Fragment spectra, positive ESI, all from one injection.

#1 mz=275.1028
275.1036 999 C14H15N2O4+ precursor
232.0845 140 C12H12N2O3+•
247.1083 104 C13H15N2O3+ (loss of CO)
201.0661 58 C11H9N2O2+ (loss of C3H6O2)
260.0797 49 C13H12N2O4+•
173.0714 41 C10H9N2O+ (loss of C4H6O3)
215.0820 35 C12H11N2O2+ (loss of C2H4O2)
187.0873 27 C11H11N2O+ (loss of C3H4O3)
257.1282 25
231.1494 21
218.0809 21 C12H12NO3+ (loss of C2H3NO)
257.0927 19 C14H13N2O3+ (loss of H2O)
173.0384 17
229.1225 17
230.1186 15
211.1083 15
231.1134 14 C13H15N2O2+ (loss of CO2)
154.0864 13 C8H12NO2+ (loss of C6H3NO2)
112.0754 12 C6H10NO+ (loss of C8H5NO3)
95.0490 12 C6H7O+ (loss of C8H8N2O3)
124.0754 12 C7H10NO+ (loss of C7H5NO3)
137.0968 12
187.1106 12
152.0708 12 C8H10NO2+ (loss of C6H5NO2)
86.0605 11 C4H8NO+ (loss of C10H7NO3)
258.1146 11
141.1022 11
83.0494 11 C5H7O+ (loss of C9H8N2O3)
111.0445 11 C6H7O2+ (loss of C8H8N2O2)
138.0551 11 C7H8NO2+ (loss of C7H7NO2)
140.0710 10 C7H10NO2+ (loss of C7H5NO2)
201.0904 10 C13H13O2+ (loss of CH2N2O2)
119.0858 10 C9H11+ (loss of C5H4N2O4)
243.0773 10 C13H11N2O3+ (loss of CH4O)
137.0606 10 C8H9O2+ (loss of C6H6N2O2)
159.0918 9 C10H11N2+ (loss of C4H4O4)
Assignment: Ion formula C14H15N2O4+; adduct and structure open. RT 1.0 min.

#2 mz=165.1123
103.0755 999 C5H11O2+ (loss of C2H6O2)
89.0598 424 C4H9O2+ (loss of C3H8O2)
133.0860 47 C6H13O3+ (loss of CH4O)
119.0857 30
123.0804 28
137.0965 25
Assignment: Ion formula C7H17O4+; adduct and structure open. Class: Organooxygen compounds. RT 1.9 min.

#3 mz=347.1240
347.1234 999 C17H19N2O6+ precursor
287.1027 229 C15H15N2O4+ (loss of C2H4O2)
301.1176 206 C16H17N2O4+ (loss of CH2O2)
241.0983 184 C14H13N2O2+ (loss of C3H6O4)
226.0865 151 C14H12NO2+ (loss of C3H7NO4)
329.1119 130
268.0971 123 C16H14NO3+ (loss of CH5NO3)
269.0927 109 C15H13N2O3+ (loss of C2H6O3)
138.0552 102 C7H8NO2+
166.0497 101 C8H8NO3+ (loss of C9H11NO3)
329.1469 99
182.0813 92 C9H12NO3+ (loss of C8H7NO3)
311.1008 89
286.1081 72 C16H16NO4+ (loss of CH3NO2)
283.1062 69 C13H17NO6+•
319.1275 69
312.1161 67
164.0705 64 C9H10NO2+ (loss of C8H9NO4)
240.1021 57 C15H14NO2+ (loss of C2H5NO4)
301.1488 55
109.0646 48 C7H9O+
255.1388 47
256.0977 45 C15H14NO3+ (loss of C2H5NO3)
294.1413 42
315.1349 41
93.0700 40 C7H9+
95.0491 40 C6H7O+
107.0856 40 C8H11+
283.1344 40
161.0964 38 C11H13O+ (loss of C6H6N2O5)
259.1066 38
173.0955 37 C12H13O+ (loss of C5H6N2O5)
284.0921 36 C16H14NO4+ (loss of CH5NO2)
241.1228 36 C16H17O2+ (loss of CH2N2O4)
258.1125 35 C15H16NO3+ (loss of C2H3NO3)
294.1050 35
Assignment: Likely formula C17H18N2O6 ([M+H]+, ion C17H19N2O6+). RT 4.2 min.

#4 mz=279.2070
279.2071 999 C16H27N2O2+ precursor
261.1965 243 C16H25N2O+ (loss of H2O)
112.0758 237 C6H10NO+ (loss of C10H17NO)
129.1023 131 C6H13N2O+ (loss of C10H14O)
87.0806 127 C5H11O+ (loss of C11H16N2O)
151.1119 103 C10H15O+ (loss of C6H12N2O)
145.1225 49 C8H17O2+ (loss of C8H10N2)
261.1530 36
133.1014 36 C10H13+ (loss of C6H14N2O2)
109.0650 34 C7H9O+ (loss of C9H18N2O)
186.1208 28
219.1380 27 C14H19O2+ (loss of C2H8N2)
107.0857 26 C8H11+ (loss of C8H16N2O2)
81.0701 26 C6H9+ (loss of C10H18N2O2)
86.0967 24 C5H12N+ (loss of C11H15NO2)
123.1170 23 C9H15+ (loss of C7H12N2O2)
119.0856 22 C9H11+ (loss of C7H16N2O2)
123.0806 22 C8H11O+ (loss of C8H16N2O)
95.0856 19 C7H11+ (loss of C9H16N2O2)
93.0701 19 C7H9+ (loss of C9H18N2O2)
233.1519 18
215.1434 18 C15H19O+ (loss of CH8N2O)
95.0494 17 C6H7O+ (loss of C10H20N2O)
109.1012 17 C8H13+ (loss of C8H14N2O2)
159.1172 17 C12H15+ (loss of C4H12N2O2)
201.1273 17 C14H17O+ (loss of C2H10N2O)
105.0702 16 C8H9+ (loss of C8H18N2O2)
243.1384 16
99.0441 16 C5H7O2+ (loss of C11H20N2)
173.1328 15 C13H17+ (loss of C3H10N2O2)
191.1067 15 C12H15O2+ (loss of C4H12N2)
145.1014 15 C11H13+ (loss of C5H14N2O2)
121.1014 14 C9H13+ (loss of C7H14N2O2)
219.1019 14
149.0964 13 C10H13O+ (loss of C6H14N2O)
149.0235 13
Assignment: Level 4: C16H26N2O2 | [M+H]+. RT 6.8 min.

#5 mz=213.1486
137.0962 999 C9H13O+ (loss of C3H8O2)
195.1382 637 C12H19O2+ (loss of H2O)
121.1013 603
177.1276 500 C12H17O+ (loss of 2 H2O)
149.1327 468
111.0806 310 C7H11O+ (loss of C5H10O2)
109.1013 278 C8H13+ (loss of C4H8O3)
135.1169 188 C10H15+ (loss of C2H6O3)
119.0857 185 C9H11+ (loss of C3H10O3)
107.0856 163 C8H11+ (loss of C4H10O3)
153.0912 133 C9H13O2+ (loss of C3H8O)
139.0755 118 C8H11O2+ (loss of C4H10O)
93.0700 114 C7H9+ (loss of C5H12O3)
159.1171 114
83.0858 108 C6H11+ (loss of C6H10O3)
95.0856 97 C7H11+ (loss of C5H10O3)
181.0860 94
153.1275 89 C10H17O+ (loss of C2H4O2)
85.0650 85 C5H9O+ (loss of C7H12O2)
213.1467 77 C12H21O3+ precursor
155.1067 73 C9H15O2+ (loss of C3H6O)
81.0702 55 C6H9+ (loss of C6H12O3)
121.0650 51
195.0837 47
167.1433 45
125.0962 45 C8H13O+ (loss of C4H8O2)
135.0807 37 C9H11O+ (loss of C3H10O2)
125.1326 35
97.0650 32 C6H9O+ (loss of C6H12O2)
109.0648 28 C7H9O+ (loss of C5H12O2)
139.0216 27
113.0599 25 C6H9O2+ (loss of C6H12O)
133.1012 25
99.0442 25
91.0542 23 C7H7+ (loss of C5H14O3)
95.0493 22 C6H7O+ (loss of C6H14O2)
Assignment: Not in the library, but it fragments like gamma-Decalactone (CCCCCCC1CCC(=O)O1) offset by +42.0106 = +C2H2O. So [M+H]+ of C12H20O3. The link is tentative. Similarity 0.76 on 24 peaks. RT 6.8 min.

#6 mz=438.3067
133.0860 999 C6H13O3+
89.0599 498 C4H9O2+
139.1119 241 C9H15O+
231.1593 214 C12H23O4+
217.1432 188 C11H21O4+
99.0805 187 C6H11O+
201.1480 166 C11H21O3+
87.0442 143 C4H7O2+
85.0286 119 C4H5O2+
121.1014 116 C9H13+
157.1225 116 C9H17O2+
403.2128 115
319.2129 109 C16H31O6+ (loss of C5H13NO2)
81.0701 105 C6H9+
107.0856 89 C8H11+
421.2235 87
249.1702 82 C12H25O5+ (loss of C9H19NO3)
183.1382 80 C11H19O2+
385.2010 79
85.0650 75 C5H9O+
357.2078 75
241.1790 75
97.0647 74 C6H9O+
95.0857 74 C7H11+
199.1329 69 C11H19O3+
99.0441 67 C5H7O2+
109.1014 63 C8H13+
93.0699 63 C7H9+
119.0859 57 C9H11+
123.0809 57 C8H11O+
109.0652 56 C7H9O+
375.2185 55
149.0970 52 C10H13O+
187.1125 52 C13H15O+
159.1176 52 C12H15+
145.1019 49 C11H13+
Assignment: Likely formula C21H40O8 ([M+NH4]+, ion C21H44NO8+). RT 8.4 min.

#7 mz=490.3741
104.1071 999 C5H14NO+
490.3740 976 C26H52NO7+ precursor
132.1020 203 C6H14NO2+
86.0966 36
91.0577 21
Assignment: Ion formula C26H52NO7+; adduct and structure open. RT 10.1 min.

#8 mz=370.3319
214.1804 999 C12H24NO2+ (loss of C10H20O)
95.0856 648 C7H11+
161.1327 639 C12H17+
179.1433 453 C12H19O+ (loss of C10H25NO2)
81.0701 303 C6H9+
197.1537 301 C12H21O2+ (loss of C10H23NO)
215.1646 254 C12H23O3+ (loss of C10H21N)
83.0858 176 C6H11+
109.1014 170 C8H13+
133.1015 142 C10H13+
85.0650 138 C5H9O+
325.2564 128
119.0857 112 C9H11+
97.0649 100 C6H9O+
135.1168 98 C10H15+
97.1012 94 C7H13+
137.1326 90 C10H17+
121.1014 72 C9H13+
228.1961 71 C13H26NO2+ (loss of C9H18O)
196.1697 68 C12H22NO+ (loss of C10H22O2)
93.0700 60 C7H9+
105.0698 59 C8H9+
107.0862 52 C8H11+
99.0806 47 C6H11O+
123.0804 45 C8H11O+
91.0543 36
79.0544 36
111.0803 34
193.1591 32
175.1479 29
137.0963 28
111.1166 28
115.0756 27
141.0910 27
123.1167 26
212.2016 25
Assignment: Ion formula C22H44NO3+; adduct and structure open. RT 11.2 min.

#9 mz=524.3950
233.1903 999 C16H25O+
199.1328 436 C11H19O3+
89.0598 111
163.1119 80 C11H15O+
239.1486 79 C10H23O6+
275.1848 71 C14H27O5+
133.0860 63
81.0703 61 C6H9+
95.0860 58 C7H11+
186.1490 56 C10H20NO2+
154.1223 55 C9H16NO+
103.0757 53 C5H11O2+
93.0701 51 C7H9+
140.1063 48
107.0857 39
109.1009 39
83.0856 37
167.1073 35
203.1786 34
95.0488 33
112.1126 33
479.3983 31
368.2775 31
222.9040 30
173.1330 30
149.0963 28
403.8047 28
167.1634 27
121.0653 26
97.1014 26
101.9606 24
90.8678 24
Assignment: Ion formula probably C30H54NO6+. RT 11.8 min.

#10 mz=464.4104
172.1334 999 C9H18NO2+
154.1228 782 C9H16NO+
464.4152 177 C29H54NO3+ precursor
109.1013 145 C8H13+
446.4000 76
182.1545 71
200.1647 57
137.0961 43
95.0857 35 C7H11+
87.0442 33 C4H7O2+
81.0702 33 C6H9+
111.1170 26 C8H15+
119.0858 24
428.3897 23
93.0702 22 C7H9+
107.0858 20 C8H11+
Assignment: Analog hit: FA 20:1 amide of gamma-aminobutyric acid | [M+H]+ | delta +68.0626 | +C5H8. Formula C29H53NO3, [M+H]+. The scaffold is a hypothesis. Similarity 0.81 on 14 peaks. RT 12.0 min.

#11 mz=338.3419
338.3423 999 C22H44NO+ precursor
97.1013 445 C7H13+
83.0857 442 C6H11+
321.3156 414 C22H41O+ (loss of NH3)
303.3049 323 C22H39+ (loss of H2O + NH3)
95.0856 309 C7H11+
81.0701 269 C6H9+
135.1168 213 C10H15+
111.1170 209 C8H15+
109.1012 205 C8H13+
149.1329 192 C11H17+ (loss of C11H27NO)
121.1013 192 C9H13+
114.0915 176 C6H12NO+
100.0758 131 C5H10NO+
111.0806 124 C7H11O+
97.0648 123 C6H9O+
163.1484 110 C12H19+ (loss of C10H25NO)
128.1070 105 C7H14NO+
123.1170 104 C9H15+
85.1014 98 C6H13+
107.0855 94 C8H11+
125.0962 90 C8H13O+
125.1325 85 C9H17+
93.0699 79 C7H9+
139.1118 74 C9H15O+ (loss of C13H29N)
142.1229 73 C8H16NO+ (loss of C14H28)
137.1327 58 C10H17+
177.1634 57 C13H21+ (loss of C9H23NO)
153.1276 57 C10H17O+ (loss of C12H27N)
86.0601 56 C4H8NO+
156.1382 55 C9H18NO+ (loss of C13H26)
79.0545 49
240.2321 47 C15H30NO+ (loss of C7H14)
184.1702 43 C11H22NO+ (loss of C11H22)
170.1543 38 C10H20NO+ (loss of C12H24)
268.2645 38 C17H34NO+ (loss of C5H10)
Assignment: [M+H]+ of FA 22:1 amide, C22H43NO; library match, given at the level the spectrum supports. Compound class: fatty acid amide. RT 12.5 min.

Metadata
Source given for the study: environmental samples
MS platform: Q Exactive
Study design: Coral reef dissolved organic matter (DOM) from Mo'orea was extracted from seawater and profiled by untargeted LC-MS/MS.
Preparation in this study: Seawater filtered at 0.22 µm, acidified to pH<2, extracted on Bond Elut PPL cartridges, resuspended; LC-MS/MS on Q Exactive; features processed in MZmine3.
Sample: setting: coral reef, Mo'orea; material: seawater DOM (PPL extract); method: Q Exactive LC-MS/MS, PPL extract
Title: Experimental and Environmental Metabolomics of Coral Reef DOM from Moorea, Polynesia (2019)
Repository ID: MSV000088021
